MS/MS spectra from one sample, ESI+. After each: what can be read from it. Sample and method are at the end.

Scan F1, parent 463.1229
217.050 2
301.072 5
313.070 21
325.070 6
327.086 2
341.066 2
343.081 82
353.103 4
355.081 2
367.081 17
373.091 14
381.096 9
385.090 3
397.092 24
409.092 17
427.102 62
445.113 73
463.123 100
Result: Ion formula C22H23O11+; adduct and structure open. Estimated probability 1.00. RT = 293 s.
Annotated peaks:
301.072: C16H13O6+
313.070: C17H13O6+
325.070: C18H13O6+
343.081: C18H15O7+
353.103: C20H17O6+
367.081: C20H15O7+ (C2H8O4 lost)
373.091: C19H17O8+ (C3H6O3 lost)
381.096: C21H17O7+ (CH6O4 lost)
397.092: C21H17O8+ (CH6O3 lost)
409.092: C22H17O8+ (3 H2O lost)
427.102: C22H19O9+ (2 H2O lost)
445.113: C22H21O10+ (H2O lost)
463.123: C22H23O11+ (precursor)

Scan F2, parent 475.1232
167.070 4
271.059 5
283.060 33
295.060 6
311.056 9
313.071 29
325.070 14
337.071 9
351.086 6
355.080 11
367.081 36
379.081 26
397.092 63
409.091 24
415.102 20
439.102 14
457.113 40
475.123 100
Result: Level 3: related to the [M+H]+ ion of Swertiajaponin, COc1cc2oc(-c3ccc(O)c(O)c3)cc(=O)c2c(O)c1C1OC(CO)C(O)C(O)C1O, with +C (+12.0000 Da). So [M+H]+ of C23H22O11. The link is tentative. RT = 292 s.
Annotated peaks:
271.059: C15H11O5+
283.060: C16H11O5+
295.060: C17H11O5+
311.056: C17H11O6+
313.071: C17H13O6+
325.070: C18H13O6+
337.071: C19H13O6+
351.086: C20H15O6+
355.080: C19H15O7+
367.081: C20H15O7+
379.081: C21H15O7+ (C2H8O4 lost)
397.092: C21H17O8+ (C2H6O3 lost)
409.091: C22H17O8+ (CH6O3 lost)
439.102: C23H19O9+ (2 H2O lost)
457.113: C23H21O10+ (H2O lost)
475.123: C23H23O11+ (precursor)

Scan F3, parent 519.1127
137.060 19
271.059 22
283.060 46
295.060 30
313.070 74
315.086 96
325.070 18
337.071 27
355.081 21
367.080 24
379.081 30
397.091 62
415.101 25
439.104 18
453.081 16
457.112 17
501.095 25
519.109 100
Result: Not annotated. RT = 292 s

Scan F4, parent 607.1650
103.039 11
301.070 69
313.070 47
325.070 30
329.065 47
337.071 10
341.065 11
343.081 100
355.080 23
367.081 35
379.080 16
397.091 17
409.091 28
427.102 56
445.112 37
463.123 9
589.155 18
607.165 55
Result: Ion C28H31O15+, likely [M+H]+ of C28H30O15; structure open. Likely class: Flavonoids. Estimated probability 0.97. RT = 295 s.
Annotated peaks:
103.039: C4H7O3+
301.070: C16H13O6+
313.070: C17H13O6+
325.070: C18H13O6+
329.065: C17H13O7+
337.071: C19H13O6+
341.065: C18H13O7+
343.081: C18H15O7+
355.080: C19H15O7+
367.081: C20H15O7+
379.080: C21H15O7+
397.091: C21H17O8+
409.091: C22H17O8+
427.102: C22H19O9+
445.112: C22H21O10+
463.123: C22H23O11+
589.155: C28H29O14+ (H2O lost)
607.165: C28H31O15+ (precursor)

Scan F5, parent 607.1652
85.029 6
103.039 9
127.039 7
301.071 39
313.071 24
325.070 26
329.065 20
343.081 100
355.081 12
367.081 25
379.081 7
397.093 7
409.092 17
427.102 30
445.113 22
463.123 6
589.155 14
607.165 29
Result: Ion C28H31O15+, likely [M+H]+ of C28H30O15; structure open. Likely class: Flavonoids. Estimated probability 0.98. RT = 296 s.
Annotated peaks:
85.029: C4H5O2+
103.039: C4H7O3+
127.039: C6H7O3+
301.071: C16H13O6+
313.071: C17H13O6+
325.070: C18H13O6+
329.065: C17H13O7+
343.081: C18H15O7+
355.081: C19H15O7+
367.081: C20H15O7+
379.081: C21H15O7+
397.093: C21H17O8+
409.092: C22H17O8+
427.102: C22H19O9+
445.113: C22H21O10+
463.123: C22H23O11+
589.155: C28H29O14+ (H2O lost)
607.165: C28H31O15+ (precursor)

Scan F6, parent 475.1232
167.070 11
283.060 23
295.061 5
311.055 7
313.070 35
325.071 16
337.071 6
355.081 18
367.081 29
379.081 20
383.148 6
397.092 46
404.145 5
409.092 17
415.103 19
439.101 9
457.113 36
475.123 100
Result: Ion formula C23H23O11+; adduct and structure open. May be an in-source fragment. Estimated probability 0.99. RT = 293 s.
Annotated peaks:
167.070: C9H11O3+
283.060: C16H11O5+
295.061: C17H11O5+
311.055: C17H11O6+
313.070: C17H13O6+
325.071: C18H13O6+
337.071: C19H13O6+
355.081: C19H15O7+
367.081: C20H15O7+
379.081: C21H15O7+ (C2H8O4 lost)
397.092: C21H17O8+ (C2H6O3 lost)
409.092: C22H17O8+ (CH6O3 lost)
415.103: C21H19O9+ (C2H4O2 lost)
439.101: C23H19O9+ (2 H2O lost)
457.113: C23H21O10+ (H2O lost)
475.123: C23H23O11+ (precursor)

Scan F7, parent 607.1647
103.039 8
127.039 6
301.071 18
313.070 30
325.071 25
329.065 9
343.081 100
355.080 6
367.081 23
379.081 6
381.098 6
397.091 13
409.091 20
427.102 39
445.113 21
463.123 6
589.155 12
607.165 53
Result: Ion C28H31O15+, likely [M+H]+ of C28H30O15; structure open. Likely class: Flavonoids. Estimated probability 0.99. RT = 294 s.
Annotated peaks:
103.039: C4H7O3+
127.039: C6H7O3+
301.071: C16H13O6+
313.070: C17H13O6+
325.071: C18H13O6+
329.065: C17H13O7+
343.081: C18H15O7+
355.080: C19H15O7+
367.081: C20H15O7+
379.081: C21H15O7+
381.098: C21H17O7+
397.091: C21H17O8+
409.091: C22H17O8+
427.102: C22H19O9+
445.113: C22H21O10+
463.123: C22H23O11+
589.155: C28H29O14+ (H2O lost)
607.165: C28H31O15+ (precursor)

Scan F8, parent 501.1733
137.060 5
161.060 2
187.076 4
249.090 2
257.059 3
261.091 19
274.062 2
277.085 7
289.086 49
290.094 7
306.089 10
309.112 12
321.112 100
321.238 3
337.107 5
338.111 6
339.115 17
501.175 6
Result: No annotation. RT = 290 s

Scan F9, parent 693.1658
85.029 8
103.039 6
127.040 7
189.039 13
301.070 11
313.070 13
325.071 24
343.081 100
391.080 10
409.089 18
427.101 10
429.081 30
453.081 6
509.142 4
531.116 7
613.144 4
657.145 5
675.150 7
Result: Ion C31H33O18+, likely [M+H]+ of C31H32O18; structure open. Estimated probability 0.94. RT = 294 s.
Annotated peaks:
85.029: C4H5O2+
103.039: C4H7O3+
127.040: C6H7O3+
189.039: C7H9O6+
301.070: C16H13O6+
313.070: C17H13O6+
325.071: C18H13O6+
343.081: C18H15O7+
391.080: C22H15O7+
427.101: C22H19O9+
429.081: C21H17O10+
453.081: C23H17O10+
531.116: C25H23O13+
657.145: C31H29O16+ (2 H2O lost)

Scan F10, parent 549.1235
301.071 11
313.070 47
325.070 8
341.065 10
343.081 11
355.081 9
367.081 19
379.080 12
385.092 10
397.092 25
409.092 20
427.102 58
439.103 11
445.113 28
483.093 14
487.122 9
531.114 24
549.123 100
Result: Ion formula C25H25O14+; adduct and structure open. Estimated probability 1.00. RT = 295 s.
Annotated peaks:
301.071: C16H13O6+
313.070: C17H13O6+
325.070: C18H13O6+
341.065: C18H13O7+
343.081: C18H15O7+
355.081: C19H15O7+
367.081: C20H15O7+
379.080: C21H15O7+
385.092: C20H17O8+
397.092: C21H17O8+
409.092: C22H17O8+
427.102: C22H19O9+
439.103: C23H19O9+
445.113: C22H21O10+
483.093: C24H19O11+ (CH6O3 lost)
487.122: C24H23O11+ (CH2O3 lost)
531.114: C25H23O13+ (H2O lost)
549.123: C25H25O14+ (precursor)

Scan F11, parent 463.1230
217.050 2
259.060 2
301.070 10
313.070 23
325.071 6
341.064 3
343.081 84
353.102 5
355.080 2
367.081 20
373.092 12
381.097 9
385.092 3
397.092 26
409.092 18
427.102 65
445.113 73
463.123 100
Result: Ion formula C22H23O11+; adduct and structure open. Likely class: Flavonoids. Estimated probability 1.00. RT = 291 s.
Annotated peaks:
301.070: C16H13O6+
313.070: C17H13O6+
325.071: C18H13O6+
343.081: C18H15O7+
353.102: C20H17O6+
367.081: C20H15O7+ (C2H8O4 lost)
373.092: C19H17O8+ (C3H6O3 lost)
381.097: C21H17O7+ (CH6O4 lost)
397.092: C21H17O8+ (CH6O3 lost)
409.092: C22H17O8+ (3 H2O lost)
427.102: C22H19O9+ (2 H2O lost)
445.113: C22H21O10+ (H2O lost)
463.123: C22H23O11+ (precursor)

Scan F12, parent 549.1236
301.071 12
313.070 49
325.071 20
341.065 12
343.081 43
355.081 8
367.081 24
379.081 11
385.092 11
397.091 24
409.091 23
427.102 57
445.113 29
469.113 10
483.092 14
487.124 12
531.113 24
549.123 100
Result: Ion formula C25H25O14+; adduct and structure open. Estimated probability 1.00. RT = 298 s.
Annotated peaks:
301.071: C16H13O6+
313.070: C17H13O6+
325.071: C18H13O6+
341.065: C18H13O7+
343.081: C18H15O7+
355.081: C19H15O7+
367.081: C20H15O7+
379.081: C21H15O7+
385.092: C20H17O8+
397.091: C21H17O8+
409.091: C22H17O8+
427.102: C22H19O9+
445.113: C22H21O10+
469.113: C24H21O10+ (CH4O4 lost)
483.092: C24H19O11+ (CH6O3 lost)
487.124: C24H23O11+ (CH2O3 lost)
531.113: C25H23O13+ (H2O lost)
549.123: C25H25O14+ (precursor)

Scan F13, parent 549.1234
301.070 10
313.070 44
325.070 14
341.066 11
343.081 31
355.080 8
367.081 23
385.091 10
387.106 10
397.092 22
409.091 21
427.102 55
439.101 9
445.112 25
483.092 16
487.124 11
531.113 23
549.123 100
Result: Ion formula C25H25O14+; adduct and structure open. Likely class: Flavonoids. Estimated probability 1.00. RT = 296 s.
Annotated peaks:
301.070: C16H13O6+
313.070: C17H13O6+
325.070: C18H13O6+
341.066: C18H13O7+
343.081: C18H15O7+
355.080: C19H15O7+
367.081: C20H15O7+
385.091: C20H17O8+
387.106: C20H19O8+
397.092: C21H17O8+
409.091: C22H17O8+
427.102: C22H19O9+
439.101: C23H19O9+
445.112: C22H21O10+
483.092: C24H19O11+ (CH6O3 lost)
487.124: C24H23O11+ (CH2O3 lost)
531.113: C25H23O13+ (H2O lost)
549.123: C25H25O14+ (precursor)

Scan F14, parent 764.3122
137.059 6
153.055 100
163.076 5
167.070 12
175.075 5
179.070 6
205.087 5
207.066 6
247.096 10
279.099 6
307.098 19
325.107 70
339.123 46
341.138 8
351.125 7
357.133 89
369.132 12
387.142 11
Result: Ion C37H50NO16+, likely [M+NH4]+ of C37H46O16; structure open. Likely class: 2-arylbenzofuran flavonoids. Estimated probability 0.97. RT = 292 s.
Annotated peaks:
137.059: C8H9O2+
153.055: C8H9O3+
163.076: C10H11O2+
167.070: C9H11O3+
175.075: C11H11O2+
179.070: C10H11O3+
205.087: C12H13O3+
207.066: C11H11O4+
247.096: C14H15O4+
307.098: C19H15O4+
325.107: C19H17O5+
339.123: C20H19O5+
341.138: C20H21O5+
357.133: C20H21O6+
369.132: C21H21O6+
Chance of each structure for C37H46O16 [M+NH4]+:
COc1cc(C(O)C(CO)Oc2c(OC)cc(C3Oc4c(OC)cc(C=CCO)cc4C3COC3OC(CO)C(O)C(O)C3O)cc2OC)ccc1O, p=12%
COc1cc(C(O)C(CO)Oc2c(OC)cc(C3Oc4c(OC)cc(C=CCO)cc4C3CO)cc2OC)ccc1OC1OC(CO)C(O)C(O)C1O (in silico), p=3%
not listed, p=85%

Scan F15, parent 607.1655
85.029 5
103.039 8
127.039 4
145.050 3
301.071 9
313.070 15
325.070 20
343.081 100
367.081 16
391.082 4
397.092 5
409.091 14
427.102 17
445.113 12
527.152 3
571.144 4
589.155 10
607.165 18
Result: Ion C28H31O15+, likely [M+H]+ of C28H30O15; structure open. Likely class: Flavonoids. Estimated probability 1.00. RT = 291 s.
Annotated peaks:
85.029: C4H5O2+
103.039: C4H7O3+
127.039: C6H7O3+
301.071: C16H13O6+
313.070: C17H13O6+
325.070: C18H13O6+
343.081: C18H15O7+
367.081: C20H15O7+
397.092: C21H17O8+
409.091: C22H17O8+
427.102: C22H19O9+
445.113: C22H21O10+
571.144: C28H27O13+ (2 H2O lost)
589.155: C28H29O14+ (H2O lost)
607.165: C28H31O15+ (precursor)

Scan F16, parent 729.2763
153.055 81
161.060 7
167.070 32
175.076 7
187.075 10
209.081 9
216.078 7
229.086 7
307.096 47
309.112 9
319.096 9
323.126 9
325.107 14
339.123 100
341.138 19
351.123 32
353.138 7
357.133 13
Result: Ion formula C37H45O15+; adduct and structure open. Estimated probability 0.92. RT = 291 s.
Annotated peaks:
153.055: C8H9O3+
161.060: C10H9O2+
167.070: C9H11O3+
175.076: C11H11O2+
187.075: C12H11O2+
209.081: C11H13O4+
229.086: C14H13O3+
307.096: C19H15O4+
309.112: C19H17O4+
319.096: C20H15O4+
325.107: C19H17O5+
339.123: C20H19O5+
341.138: C20H21O5+
351.123: C21H19O5+
353.138: C21H21O5+
357.133: C20H21O6+

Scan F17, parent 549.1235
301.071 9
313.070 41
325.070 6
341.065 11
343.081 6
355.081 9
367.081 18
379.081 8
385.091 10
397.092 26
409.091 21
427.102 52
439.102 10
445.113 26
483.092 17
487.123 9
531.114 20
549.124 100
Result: Ion formula C25H25O14+; adduct and structure open. Likely class: Flavonoids. Estimated probability 1.00. RT = 294 s.
Annotated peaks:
301.071: C16H13O6+
313.070: C17H13O6+
325.070: C18H13O6+
341.065: C18H13O7+
343.081: C18H15O7+
355.081: C19H15O7+
367.081: C20H15O7+
379.081: C21H15O7+
385.091: C20H17O8+
397.092: C21H17O8+
409.091: C22H17O8+
427.102: C22H19O9+
439.102: C23H19O9+
445.113: C22H21O10+
483.092: C24H19O11+ (CH6O3 lost)
487.123: C24H23O11+ (CH2O3 lost)
531.114: C25H23O13+ (H2O lost)
549.124: C25H25O14+ (precursor)

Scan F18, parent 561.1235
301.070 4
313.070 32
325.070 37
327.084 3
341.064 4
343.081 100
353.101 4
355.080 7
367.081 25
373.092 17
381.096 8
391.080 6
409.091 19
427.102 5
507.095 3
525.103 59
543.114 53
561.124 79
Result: Tentative composition C26H25O14+. Estimated probability 0.90. RT = 297 s.
Annotated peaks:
301.070: C16H13O6+
313.070: C17H13O6+
325.070: C18H13O6+
343.081: C18H15O7+
353.101: C20H17O6+
355.080: C19H15O7+
367.081: C20H15O7+
373.092: C19H17O8+
381.096: C21H17O7+
391.080: C22H15O7+
409.091: C22H17O8+
427.102: C22H19O9+
525.103: C26H21O12+ (2 H2O lost)
543.114: C26H23O13+ (H2O lost)
561.124: C26H25O14+ (precursor)

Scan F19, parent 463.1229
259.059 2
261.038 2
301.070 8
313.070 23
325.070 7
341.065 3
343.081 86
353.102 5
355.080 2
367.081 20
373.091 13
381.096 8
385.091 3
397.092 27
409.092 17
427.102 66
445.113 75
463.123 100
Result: Ion formula C22H23O11+; adduct and structure open. Likely class: Flavonoids. Estimated probability 1.00. RT = 294 s.
Annotated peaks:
301.070: C16H13O6+
313.070: C17H13O6+
325.070: C18H13O6+
343.081: C18H15O7+
353.102: C20H17O6+
367.081: C20H15O7+ (C2H8O4 lost)
373.091: C19H17O8+ (C3H6O3 lost)
381.096: C21H17O7+ (CH6O4 lost)
397.092: C21H17O8+ (CH6O3 lost)
409.092: C22H17O8+ (3 H2O lost)
427.102: C22H19O9+ (2 H2O lost)
445.113: C22H21O10+ (H2O lost)
463.123: C22H23O11+ (precursor)

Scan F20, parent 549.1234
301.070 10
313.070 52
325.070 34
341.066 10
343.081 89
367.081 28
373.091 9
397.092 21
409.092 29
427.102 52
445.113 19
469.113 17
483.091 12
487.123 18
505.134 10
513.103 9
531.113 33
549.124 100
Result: Ion formula C25H25O14+; adduct and structure open. Likely class: Flavonoids. Estimated probability 1.00. RT = 291 s.
Annotated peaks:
301.070: C16H13O6+
313.070: C17H13O6+
325.070: C18H13O6+
341.066: C18H13O7+
343.081: C18H15O7+
367.081: C20H15O7+
373.091: C19H17O8+
397.092: C21H17O8+
409.092: C22H17O8+
427.102: C22H19O9+
445.113: C22H21O10+
469.113: C24H21O10+ (CH4O4 lost)
483.091: C24H19O11+ (CH6O3 lost)
487.123: C24H23O11+ (CH2O3 lost)
505.134: C24H25O12+ (CO2 lost)
513.103: C25H21O12+ (2 H2O lost)
531.113: C25H23O13+ (H2O lost)
549.124: C25H25O14+ (precursor)

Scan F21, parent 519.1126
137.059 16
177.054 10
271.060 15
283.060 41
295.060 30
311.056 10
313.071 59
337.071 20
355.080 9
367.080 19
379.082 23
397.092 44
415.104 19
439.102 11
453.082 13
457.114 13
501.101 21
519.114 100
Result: Ion C24H23O13+, likely [M+H]+ of C24H22O13; structure open. Estimated probability 0.94. RT = 295 s.
Annotated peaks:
137.059: C8H9O2+
177.054: C10H9O3+
271.060: C15H11O5+
283.060: C16H11O5+
295.060: C17H11O5+
311.056: C17H11O6+
313.071: C17H13O6+
337.071: C19H13O6+
355.080: C19H15O7+
367.080: C20H15O7+
379.082: C21H15O7+
397.092: C21H17O8+
415.104: C21H19O9+
439.102: C23H19O9+ (CH4O4 lost)
453.082: C23H17O10+ (CH6O3 lost)
457.114: C23H21O10+ (CH2O3 lost)
501.101: C24H21O12+ (H2O lost)
519.114: C24H23O13+ (precursor)

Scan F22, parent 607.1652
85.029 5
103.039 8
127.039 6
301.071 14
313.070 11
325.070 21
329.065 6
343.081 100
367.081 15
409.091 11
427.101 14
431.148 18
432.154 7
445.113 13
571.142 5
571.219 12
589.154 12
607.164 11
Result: Ion C28H31O15+, likely [M+H]+ of C28H30O15; structure open. Likely class: Flavonoids. Estimated probability 0.98. RT = 298 s.
Annotated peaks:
85.029: C4H5O2+
103.039: C4H7O3+
127.039: C6H7O3+
301.071: C16H13O6+
313.070: C17H13O6+
325.070: C18H13O6+
329.065: C17H13O7+
343.081: C18H15O7+
367.081: C20H15O7+
409.091: C22H17O8+
427.101: C22H19O9+
431.148: C26H23O6+
445.113: C22H21O10+
589.154: C28H29O14+ (H2O lost)
607.164: C28H31O15+ (precursor)

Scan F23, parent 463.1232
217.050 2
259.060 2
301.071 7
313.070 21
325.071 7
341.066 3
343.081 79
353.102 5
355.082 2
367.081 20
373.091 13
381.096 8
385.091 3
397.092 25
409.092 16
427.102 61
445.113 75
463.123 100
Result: Ion formula C22H23O11+; adduct and structure open. Likely class: Flavonoids. Estimated probability 1.00. RT = 292 s.
Annotated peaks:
301.071: C16H13O6+
313.070: C17H13O6+
325.071: C18H13O6+
343.081: C18H15O7+
353.102: C20H17O6+
367.081: C20H15O7+ (C2H8O4 lost)
373.091: C19H17O8+ (C3H6O3 lost)
381.096: C21H17O7+ (CH6O4 lost)
397.092: C21H17O8+ (CH6O3 lost)
409.092: C22H17O8+ (3 H2O lost)
427.102: C22H19O9+ (2 H2O lost)
445.113: C22H21O10+ (H2O lost)
463.123: C22H23O11+ (precursor)

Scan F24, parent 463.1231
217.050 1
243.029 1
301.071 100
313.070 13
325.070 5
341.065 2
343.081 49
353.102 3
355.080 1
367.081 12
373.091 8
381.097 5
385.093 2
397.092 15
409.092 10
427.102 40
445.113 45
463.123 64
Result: Ion formula C22H23O11+; adduct and structure open. Likely class: Flavonoids. Estimated probability 1.00. RT = 297 s.
Annotated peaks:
301.071: C16H13O6+
313.070: C17H13O6+
325.070: C18H13O6+
343.081: C18H15O7+
367.081: C20H15O7+ (C2H8O4 lost)
373.091: C19H17O8+ (C3H6O3 lost)
381.097: C21H17O7+ (CH6O4 lost)
397.092: C21H17O8+ (CH6O3 lost)
409.092: C22H17O8+ (3 H2O lost)
427.102: C22H19O9+ (2 H2O lost)
445.113: C22H21O10+ (H2O lost)
463.123: C22H23O11+ (precursor)

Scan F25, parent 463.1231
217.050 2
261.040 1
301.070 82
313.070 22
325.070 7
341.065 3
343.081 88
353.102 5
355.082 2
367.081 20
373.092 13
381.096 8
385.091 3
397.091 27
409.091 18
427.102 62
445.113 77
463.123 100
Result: Ion formula C22H23O11+; adduct and structure open. Likely class: Flavonoids. Estimated probability 1.00. RT = 296 s.
Annotated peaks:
301.070: C16H13O6+
313.070: C17H13O6+
325.070: C18H13O6+
343.081: C18H15O7+
353.102: C20H17O6+
367.081: C20H15O7+ (C2H8O4 lost)
373.092: C19H17O8+ (C3H6O3 lost)
381.096: C21H17O7+ (CH6O4 lost)
397.091: C21H17O8+ (CH6O3 lost)
409.091: C22H17O8+ (3 H2O lost)
427.102: C22H19O9+ (2 H2O lost)
445.113: C22H21O10+ (H2O lost)
463.123: C22H23O11+ (precursor)

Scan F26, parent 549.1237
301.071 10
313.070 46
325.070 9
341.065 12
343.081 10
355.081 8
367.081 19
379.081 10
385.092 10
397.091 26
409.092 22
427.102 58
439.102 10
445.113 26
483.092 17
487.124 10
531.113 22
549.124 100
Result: Ion formula C25H25O14+; adduct and structure open. Likely class: Flavonoids. Estimated probability 1.00. RT = 292 s.
Annotated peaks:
301.071: C16H13O6+
313.070: C17H13O6+
325.070: C18H13O6+
341.065: C18H13O7+
343.081: C18H15O7+
355.081: C19H15O7+
367.081: C20H15O7+
379.081: C21H15O7+
385.092: C20H17O8+
397.091: C21H17O8+
409.092: C22H17O8+
427.102: C22H19O9+
439.102: C23H19O9+
445.113: C22H21O10+
483.092: C24H19O11+ (CH6O3 lost)
487.124: C24H23O11+ (CH2O3 lost)
531.113: C25H23O13+ (H2O lost)
549.124: C25H25O14+ (precursor)

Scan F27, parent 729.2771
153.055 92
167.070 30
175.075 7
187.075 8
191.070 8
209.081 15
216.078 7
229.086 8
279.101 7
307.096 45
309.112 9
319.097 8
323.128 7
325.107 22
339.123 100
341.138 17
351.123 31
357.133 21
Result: Ion formula C37H45O15+; adduct and structure open. Estimated probability 0.92. RT = 290 s.
Annotated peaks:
153.055: C8H9O3+
167.070: C9H11O3+
175.075: C11H11O2+
187.075: C12H11O2+
191.070: C11H11O3+
209.081: C11H13O4+
229.086: C14H13O3+
279.101: C18H15O3+
307.096: C19H15O4+
309.112: C19H17O4+
319.097: C20H15O4+
323.128: C20H19O4+
325.107: C19H17O5+
339.123: C20H19O5+
341.138: C20H21O5+
351.123: C21H19O5+
357.133: C20H21O6+

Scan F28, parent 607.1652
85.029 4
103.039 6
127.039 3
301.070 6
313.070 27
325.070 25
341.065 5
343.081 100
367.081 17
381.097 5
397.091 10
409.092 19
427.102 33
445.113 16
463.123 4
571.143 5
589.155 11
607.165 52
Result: Ion C28H31O15+, likely [M+H]+ of C28H30O15; structure open. Likely class: Flavonoids. Estimated probability 1.00. RT = 293 s.
Annotated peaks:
85.029: C4H5O2+
103.039: C4H7O3+
301.070: C16H13O6+
313.070: C17H13O6+
325.070: C18H13O6+
341.065: C18H13O7+
343.081: C18H15O7+
367.081: C20H15O7+
381.097: C21H17O7+
397.091: C21H17O8+
409.092: C22H17O8+
427.102: C22H19O9+
445.113: C22H21O10+
571.143: C28H27O13+ (2 H2O lost)
589.155: C28H29O14+ (H2O lost)
607.165: C28H31O15+ (precursor)

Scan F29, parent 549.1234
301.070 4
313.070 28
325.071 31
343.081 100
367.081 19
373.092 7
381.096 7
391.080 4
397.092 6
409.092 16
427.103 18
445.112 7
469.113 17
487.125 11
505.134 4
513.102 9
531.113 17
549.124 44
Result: Ion formula C25H25O14+; adduct and structure open. Likely class: Flavonoids. Estimated probability 1.00. RT = 290 s.
Annotated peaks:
301.070: C16H13O6+
313.070: C17H13O6+
325.071: C18H13O6+
343.081: C18H15O7+
367.081: C20H15O7+
373.092: C19H17O8+
381.096: C21H17O7+
391.080: C22H15O7+
397.092: C21H17O8+
409.092: C22H17O8+
427.103: C22H19O9+
445.112: C22H21O10+
469.113: C24H21O10+ (CH4O4 lost)
487.125: C24H23O11+ (CH2O3 lost)
505.134: C24H25O12+ (CO2 lost)
513.102: C25H21O12+ (2 H2O lost)
531.113: C25H23O13+ (H2O lost)
549.124: C25H25O14+ (precursor)

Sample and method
Sample origin: Cytisus scoparius
Acquired on: Orbitrap Fusion
Setting: botanical garden, adult live plants
Project: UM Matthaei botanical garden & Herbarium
Tags: Plant peptides
